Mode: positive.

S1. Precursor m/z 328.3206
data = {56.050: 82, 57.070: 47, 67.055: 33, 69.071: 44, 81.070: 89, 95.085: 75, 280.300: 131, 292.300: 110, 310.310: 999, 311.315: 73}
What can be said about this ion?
Likely formula C20H41NO2 ([M+H]+, ion C20H42NO2+). RT = 392 s.
Peak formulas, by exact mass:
- 310.310 C20H40NO+ (H2O lost)
- 292.300 C20H38N+ (2 H2O lost)
- 280.300 C19H38N+ (CH4O2 lost)
- 95.085 C7H11+
- 81.070 C6H9+
- 69.071 C5H9+
- 57.070 C4H9+
- 56.050 C3H6N+

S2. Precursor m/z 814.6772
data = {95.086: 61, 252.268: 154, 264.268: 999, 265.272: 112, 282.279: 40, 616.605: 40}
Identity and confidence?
[M+H]+ of HexCer 41:1;O3, C47H91NO9. RT = 702 s.
Peak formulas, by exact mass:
- 282.279 C18H36NO+
- 264.268 C18H34N+
- 252.268 C17H34N+
- 95.086 C7H11+

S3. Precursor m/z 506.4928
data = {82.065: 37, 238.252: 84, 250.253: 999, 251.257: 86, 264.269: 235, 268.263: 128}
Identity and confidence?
Likely formula C33H65NO3 ([M+H-H2O]+, ion C33H64NO2+). RT = 605 s.
Peak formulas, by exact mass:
- 268.263 C17H34NO+
- 264.269 C18H34N+
- 250.253 C17H32N+

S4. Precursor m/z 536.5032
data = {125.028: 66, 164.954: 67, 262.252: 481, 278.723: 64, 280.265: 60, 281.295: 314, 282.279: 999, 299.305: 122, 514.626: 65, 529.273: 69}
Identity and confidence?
Likely formula C34H65NO3 ([M+H]+, ion C34H66NO3+). RT = 594 s.
Peak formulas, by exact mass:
- 282.279 C18H36NO+
- 280.265 C18H34NO+
- 262.252 C18H32N+

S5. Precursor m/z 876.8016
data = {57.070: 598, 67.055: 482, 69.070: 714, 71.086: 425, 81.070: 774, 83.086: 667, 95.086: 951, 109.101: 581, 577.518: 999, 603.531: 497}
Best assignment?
Likely formula C55H102O6 ([M+NH4]+, ion C55H106NO6+). RT = 611 s.
Peak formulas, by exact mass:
- 577.518 C37H69O4+
- 109.101 C8H13+
- 95.086 C7H11+
- 83.086 C6H11+
- 81.070 C6H9+
- 71.086 C5H11+
- 69.070 C5H9+
- 67.055 C5H7+
- 57.070 C4H9+

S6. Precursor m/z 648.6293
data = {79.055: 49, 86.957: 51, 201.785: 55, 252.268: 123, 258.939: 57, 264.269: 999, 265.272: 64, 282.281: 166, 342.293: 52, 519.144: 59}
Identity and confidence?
Likely formula C42H81NO3 ([M+H]+, ion C42H82NO3+). RT = 591 s.
Peak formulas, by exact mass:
- 264.269 C18H34N+
- 252.268 C17H34N+
- 79.055 C6H7+

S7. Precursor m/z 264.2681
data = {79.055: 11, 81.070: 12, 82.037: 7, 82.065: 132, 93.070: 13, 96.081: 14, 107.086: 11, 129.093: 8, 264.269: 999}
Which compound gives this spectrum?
Composition C18H34N+; not identified further. RT = 660 s.
Peak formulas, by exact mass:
- 264.269 precursor
- 107.086 C8H11+
- 96.081 C6H10N+
- 93.070 C7H9+
- 82.065 C5H8N+
- 81.070 C6H9+
- 79.055 C6H7+

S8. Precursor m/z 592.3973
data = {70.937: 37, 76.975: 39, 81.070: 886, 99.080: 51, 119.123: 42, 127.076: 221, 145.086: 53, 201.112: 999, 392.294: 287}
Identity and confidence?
Likely formula C30H58NO8P ([M+H]+, ion C30H59NO8P+). RT = 458 s.
Peak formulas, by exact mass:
- 392.294 C20H43NO4P+
- 201.112 C10H17O4+
- 145.086 C7H13O3+
- 127.076 C7H11O2+
- 99.080 C6H11O+
- 81.070 C6H9+

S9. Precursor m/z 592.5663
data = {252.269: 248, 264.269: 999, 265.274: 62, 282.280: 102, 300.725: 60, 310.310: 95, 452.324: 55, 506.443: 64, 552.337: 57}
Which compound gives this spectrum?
Head-group and chain ions give ceramide: Cer 18:1;O2/20:1, C38H73NO3, [M+H]+. RT = 626 s.
Peak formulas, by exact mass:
- 282.280 C18H36NO+
- 264.269 C18H34N+
- 252.269 C17H34N+

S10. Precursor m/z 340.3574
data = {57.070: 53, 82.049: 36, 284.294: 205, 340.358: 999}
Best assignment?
Composition C22H46NO+; not identified further. RT = 549 s.
Peak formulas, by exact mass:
- 340.358 precursor
- 284.294 C18H38NO+ (C4H8 lost)
- 57.070 C4H9+

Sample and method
Organism: Mus musculus
Acquired on: Q Exactive
Preparation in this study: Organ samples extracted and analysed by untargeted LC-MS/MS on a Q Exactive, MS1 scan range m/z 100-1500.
This injection: sex: female; material: brain
Data set: ABX 3D Mouse Plates 22-28
Tags: 3DMouse
